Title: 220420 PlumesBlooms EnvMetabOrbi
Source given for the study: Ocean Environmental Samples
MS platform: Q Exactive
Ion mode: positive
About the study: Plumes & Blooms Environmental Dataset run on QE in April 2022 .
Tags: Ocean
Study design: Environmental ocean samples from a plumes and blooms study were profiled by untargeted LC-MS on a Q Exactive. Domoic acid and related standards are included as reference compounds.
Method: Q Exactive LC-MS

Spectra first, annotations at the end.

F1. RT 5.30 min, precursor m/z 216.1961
216.1961 : 100 <precursor>; 142.1592 : 67 <C9H20N+>; 104.0707 : 19 <C4H10NO2+>; 90.0551 : 2
F2. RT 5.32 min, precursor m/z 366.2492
97.0649 : 100 <C6H9O+>; 343.1122 : 64; 89.0598 : 61 <C4H9O2+>; 99.0442 : 45 <C5H7O2+>; 113.0598 : 44 <C6H9O2+>; 131.0704 : 33 <C6H11O3+>; 123.0808 : 28 <C8H11O+>; 101.0597 : 26 <C5H9O2+>; 111.0807 : 25 <C7H11O+>; 95.0855 : 17 <C7H11+>; 299.1225 : 16; 167.1068 : 16 <C10H15O2+>; 137.0961 : 15 <C9H13O+>; 125.0601 : 14 <C7H9O2+>; 139.0753 : 14 <C8H11O2+>; 85.0286 : 9 <C4H5O2+>; 115.0755 : 9 <C6H11O2+>; 85.0650 : 9 <C5H9O+>
F3. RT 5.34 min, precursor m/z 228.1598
147.1169 : 100 <C11H15+>; 165.1276 : 47 <C11H17O+>; 175.1120 : 30 <C12H15O+>; 211.1331 : 26 <C12H19O3+>; 200.1073 : 23; 228.1601 : 23 <precursor>; 193.1223 : 22 <C12H17O2+>; 157.1015 : 21 <C12H13+>; 119.0856 : 16 <C9H11+>; 81.0701 : 16 <C6H9+>; 105.0700 : 14 <C8H9+>; 123.1169 : 14 <C9H15+>; 210.1488 : 11; 121.1013 : 10 <C9H13+>; 91.0543 : 9 <C7H7+>; 133.1013 : 6 <C10H13+>; 107.0854 : 6 <C8H11+>; 97.0649 : 5 <C6H9O+>
F4. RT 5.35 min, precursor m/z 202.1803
202.1804 : 100 <precursor>; 142.1592 : 42 <C9H20N+>; 90.0551 : 23 <C3H8NO2+>; 185.1736 : 2; 167.1069 : 1; 125.0961 : 1; 131.1627 : 1
F5. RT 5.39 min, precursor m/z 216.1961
216.1960 : 100 <precursor>; 142.1592 : 68 <C9H20N+>; 104.0707 : 21 <C4H10NO2+>
F6. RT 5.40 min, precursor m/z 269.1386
269.1386 : 100 <precursor>; 251.1281 : 63 <C14H19O4+>; 223.1332 : 30 <C13H19O3+>; 167.0705 : 30 <C9H11O3+>; 205.1225 : 16 <C13H17O2+>; 127.0756 : 13 <C7H11O2+>; 233.1172 : 11 <C14H17O3+>; 123.0807 : 11 <C8H11O+>; 97.0650 : 9 <C6H9O+>; 149.0598 : 7 <C9H9O2+>; 139.0756 : 6 <C8H11O2+>; 151.0388 : 6 <C8H7O3+>; 165.0909 : 5 <C10H13O2+>; 191.1066 : 5 <C12H15O2+>; 185.0809 : 5 <C9H13O4+>; 207.1382 : 5 <C13H19O2+>; 111.0804 : 5 <C7H11O+>; 107.0856 : 5 <C8H11+>
F7. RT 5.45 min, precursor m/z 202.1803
142.1592 : 100 <C9H20N+>; 202.1803 : 97 <precursor>; 170.1177 : 24; 125.0962 : 11 <C8H13O+>; 90.0551 : 8 <C3H8NO2+>; 97.1013 : 8 <C7H13+>; 107.0856 : 7 <C8H11+>; 135.0805 : 6; 153.0912 : 5; 152.1071 : 3; 142.1232 : 3; 124.1122 : 2; 185.1733 : 2; 83.0857 : 2
F8. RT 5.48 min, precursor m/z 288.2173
288.2173 : 100 <precursor>; 214.1803 : 61 <C12H24NO2+>; 116.0707 : 59 <C5H10NO2+>; 228.1961 : 43 <C13H26NO2+>; 130.0864 : 31 <C6H12NO2+>; 102.0551 : 12 <C4H8NO2+>; 176.0919 : 7 <C7H14NO4+>; 84.0446 : 6 <C4H6NO+>; 253.1441 : 1
F9. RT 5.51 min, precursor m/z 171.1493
171.1494 : 100 <precursor>; 89.0711 : 69 <C3H9N2O+>; 83.0857 : 10 <C6H11+>; 100.1122 : 7 <C6H14N+>; 142.1465 : 3
F10. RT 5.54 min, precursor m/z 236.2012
130.1592 : 100 <C8H20N+>; 107.0493 : 94 <C7H7O+>; 236.2012 : 93 <precursor>; 128.1433 : 5 <C8H18N+>; 79.0544 : 2
F11. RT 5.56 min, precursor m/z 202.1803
202.1804 : 100 <precursor>; 142.1593 : 40 <C9H20N+>; 90.0551 : 23 <C3H8NO2+>; 167.1069 : 2; 149.1328 : 2 <C11H17+>; 111.0805 : 2; 170.1176 : 1; 184.1700 : 1; 167.1433 : 1; 125.0963 : 1; 83.0859 : 1; 121.1012 : 1
F12. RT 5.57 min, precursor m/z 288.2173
288.2170 : 100 <precursor>; 214.1802 : 62 <C12H24NO2+>; 116.0706 : 60 <C5H10NO2+>; 228.1960 : 45 <C13H26NO2+>; 130.0863 : 33 <C6H12NO2+>; 102.0550 : 12 <C4H8NO2+>; 176.0918 : 8 <C7H14NO4+>; 84.0445 : 5 <C4H6NO+>
F13. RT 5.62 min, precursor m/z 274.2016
214.1804 : 100 <C12H24NO2+>; 274.2014 : 82 <precursor>; 116.0707 : 52 <C5H10NO2+>; 102.0552 : 5 <C4H8NO2+>; 97.0649 : 3; 123.0805 : 2; 142.1591 : 2; 95.0857 : 2
F14. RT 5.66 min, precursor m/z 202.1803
202.1804 : 100 <precursor>; 142.1593 : 42 <C9H20N+>; 90.0551 : 25 <C3H8NO2+>; 111.0807 : 3 <C7H11O+>; 167.1069 : 2; 149.1324 : 1; 152.0789 : 1; 107.0853 : 1; 184.1701 : 1
F15. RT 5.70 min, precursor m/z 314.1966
251.1281 : 100 <C14H19O4+>; 269.1391 : 77 <C14H21O5+>; 296.2221 : 68; 167.1072 : 47 <C10H15O2+>; 195.1012 : 35 <C11H15O3+>; 167.0706 : 26 <C9H11O3+>; 233.1172 : 25 <C14H17O3+>; 297.1337 : 23; 279.1240 : 21; 123.0807 : 19 <C8H11O+>; 279.1601 : 19 <C16H23O4+>; 109.0647 : 16 <C7H9O+>; 139.0757 : 15 <C8H11O2+>; 261.1492 : 14 <C16H21O3+>; 127.0752 : 14 <C7H11O2+>; 125.0598 : 14 <C7H9O2+>; 151.0752 : 14 <C9H11O2+>; 233.1541 : 13 <C15H21O2+>
F16. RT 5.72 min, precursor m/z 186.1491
186.1490 : 100 <precursor>; 137.0963 : 91 <C9H13O+>; 109.1013 : 83 <C8H13+>; 95.0857 : 73 <C7H11+>; 119.0857 : 47 <C9H11+>; 154.1228 : 39 <C9H16NO+>; 104.0343 : 35; 93.0700 : 25 <C7H9+>; 91.0543 : 23 <C7H7+>; 83.0857 : 17 <C6H11+>; 115.1229 : 12; 98.0964 : 10 <C6H12N+>; 134.0967 : 10 <C9H12N+>; 144.1386 : 10 <C8H18NO+>; 81.0701 : 9 <C6H9+>; 109.0647 : 9 <C7H9O+>; 136.1122 : 9 <C9H14N+>; 84.9597 : 9
F17. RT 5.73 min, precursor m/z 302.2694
302.2694 : 100 <precursor>; 284.2588 : 15 <C17H34NO2+>; 106.0864 : 13 <C4H12NO2+>; 88.0759 : 7 <C4H10NO+>; 95.0857 : 5 <C7H11+>; 209.1172 : 5; 123.0805 : 4 <C8H11O+>; 267.1592 : 4; 109.1014 : 3 <C8H13+>; 113.0598 : 3 <C6H9O2+>; 99.0442 : 2 <C5H7O2+>; 165.0919 : 2; 81.0702 : 2 <C6H9+>; 97.0649 : 2 <C6H9O+>; 225.1116 : 2; 137.0961 : 2 <C9H13O+>; 249.1486 : 2; 267.1234 : 2
F18. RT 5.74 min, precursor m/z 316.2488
316.2489 : 100 <precursor>; 211.1695 : 39 <C13H23O2+>; 298.2381 : 20 <C17H32NO3+>; 106.0866 : 8 <C4H12NO2+>; 281.1389 : 7; 123.0803 : 6 <C8H11O+>; 88.0757 : 5 <C4H10NO+>; 231.0609 : 5; 97.0648 : 4 <C6H9O+>; 113.0598 : 4 <C6H9O2+>; 263.1289 : 4; 253.1441 : 4; 221.1177 : 4; 141.0912 : 4 <C8H13O2+>; 165.0912 : 4 <C10H13O2+>; 111.0807 : 4 <C7H11O+>; 99.0442 : 3 <C5H7O2+>; 195.1019 : 3
F19. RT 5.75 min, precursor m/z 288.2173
288.2176 : 100 <precursor>; 142.1592 : 45 <C9H20N+>; 85.0286 : 32 <C4H5O2+>; 214.1804 : 11 <C12H24NO2+>; 116.0705 : 10 <C5H10NO2+>; 229.1439 : 7 <C12H21O4+>; 202.1798 : 7 <C11H24NO2+>; 228.1956 : 7 <C13H26NO2+>; 123.0804 : 6 <C8H11O+>; 235.1331 : 6; 130.0866 : 5 <C6H12NO2+>; 113.0597 : 5 <C6H9O2+>; 99.0441 : 5 <C5H7O2+>; 253.1441 : 5; 153.0909 : 4 <C9H13O2+>; 179.1069 : 4; 193.1226 : 4 <C12H17O2+>; 97.0652 : 3 <C6H9O+>
F20. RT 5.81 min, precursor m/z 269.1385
269.1381 : 100 <precursor>; 185.0810 : 43 <C9H13O4+>; 251.1280 : 34 <C14H19O4+>; 167.0704 : 33 <C9H11O3+>; 223.1330 : 26 <C13H19O3+>; 127.0754 : 22 <C7H11O2+>; 97.0649 : 20 <C6H9O+>; 123.0804 : 20 <C8H11O+>; 197.0808 : 16 <C10H13O4+>; 139.0752 : 12 <C8H11O2+>; 205.1216 : 12 <C13H17O2+>; 109.0646 : 11 <C7H9O+>; 113.0602 : 11 <C6H9O2+>; 125.0598 : 11 <C7H9O2+>; 111.0806 : 9 <C7H11O+>; 233.1175 : 9 <C14H17O3+>; 151.0755 : 9 <C9H11O2+>; 80.9481 : 9

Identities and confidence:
F1 (216.1961): C12H26NO2+; most likely C12H25NO2 as [M+H]+. No structure assigned. Likely class: Carboxylic acids and derivatives.
F2 (366.2492): C17H36NO7+; most likely C17H32O7 as [M+NH4]+. No structure assigned. Estimated probability 0.95.
F3 (228.1598): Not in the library, but it fragments like a known compound (NC(CCCCCC(=O)O)CCCCC(=O)O) offset by -18.0106 = -H2O. Ion formula C12H22NO3+. Most simply water lost: an anhydro form, or an in-source dehydration ion of the same compound, position undetermined. Treat the relationship as a lead only.
F4 (202.1803): C11H24NO2+; most likely C11H23NO2 as [M+H]+. No structure assigned. Likely class: Carboxylic acids and derivatives.
F5 (216.1961): C12H26NO2+; most likely C12H25NO2 as [M+H]+. No structure assigned. Likely class: Carboxylic acids and derivatives.
F6 (269.1386): The ion is C14H21O5+. Estimated probability 1.00.
F7 (202.1803): C11H24NO2+; most likely C11H23NO2 as [M+H]+. No structure assigned. Likely class: Carboxylic acids and derivatives. Estimated probability 0.99.
F8 (288.2173): The ion is C15H30NO4+. Estimated probability 1.00.
F9 (171.1493): C9H19N2O+; most likely C9H18N2O as [M+H]+. No structure assigned.
Structure candidates for C9H18N2O [M+H]+, most likely first: 2-amino-N-cyclohexylpropanamide, CC(N)C(=O)NC1CCCCC1 (8%); 2-(methylamino)-N-(1-methylcyclopentyl)acetamide, CNCC(=O)NC1(C)CCCC1 (4%); 1-Cyclohexyl-3-ethylurea, CCNC(=O)NC1CCCCC1 (4%); none of these (84%)
F10 (236.2012): C15H26NO+; most likely C15H25NO as [M+H]+. No structure assigned. Estimated probability 0.99.
Structure candidates for C15H25NO [M+H]+, most likely first: 2-[(dibutylamino)methyl]phenol, CCCCN(CCCC)Cc1ccccc1O (18%); 2-[(octylamino)methyl]phenol, CCCCCCCCNCc1ccccc1O (7%); 4-[(octylamino)methyl]phenol, CCCCCCCCNCc1ccc(O)cc1 (4%); 2-[[bis(2-methylpropyl)amino]methyl]phenol, CC(C)CN(Cc1ccccc1O)CC(C)C (4%); 2-[(2-ethylhexylamino)methyl]phenol, CCCCC(CC)CNCc1ccccc1O (3%); none of these (64%)
F11 (202.1803): The ion is C11H24NO2+. Likely class: Carboxylic acids and derivatives. Estimated probability 1.00.
F12 (288.2173): The ion is C15H30NO4+. Estimated probability 1.00.
F13 (274.2016): C14H28NO4+; most likely C14H27NO4 as [M+H]+. No structure assigned. Likely class: Carboxylic acids and derivatives. Estimated probability 0.96.
Structure candidates for C14H27NO4 [M+H]+, most likely first: 3-[2-carboxyethyl(octyl)amino]propanoic acid, CCCCCCCCN(CCC(=O)O)CCC(=O)O (36%); 3-[2-carboxyethyl(2-ethylhexyl)amino]propanoic acid, CCCCC(CC)CN(CCC(=O)O)CCC(=O)O (18%); none of these (46%)
F14 (202.1803): The ion is C11H24NO2+. Likely class: Carboxylic acids and derivatives. Estimated probability 1.00.
F15 (314.1966): C16H28NO5+; most likely C16H24O5 as [M+NH4]+. No structure assigned. Estimated probability 0.91.
F16 (186.1491): The ion is C10H20NO2+.
F17 (302.2694): The ion is C17H36NO3+.
F18 (316.2488): The ion is C17H34NO4+.
F19 (288.2173): The ion is C15H30NO4+. Estimated probability 0.91.
F20 (269.1385): The ion is C14H21O5+. Estimated probability 1.00.
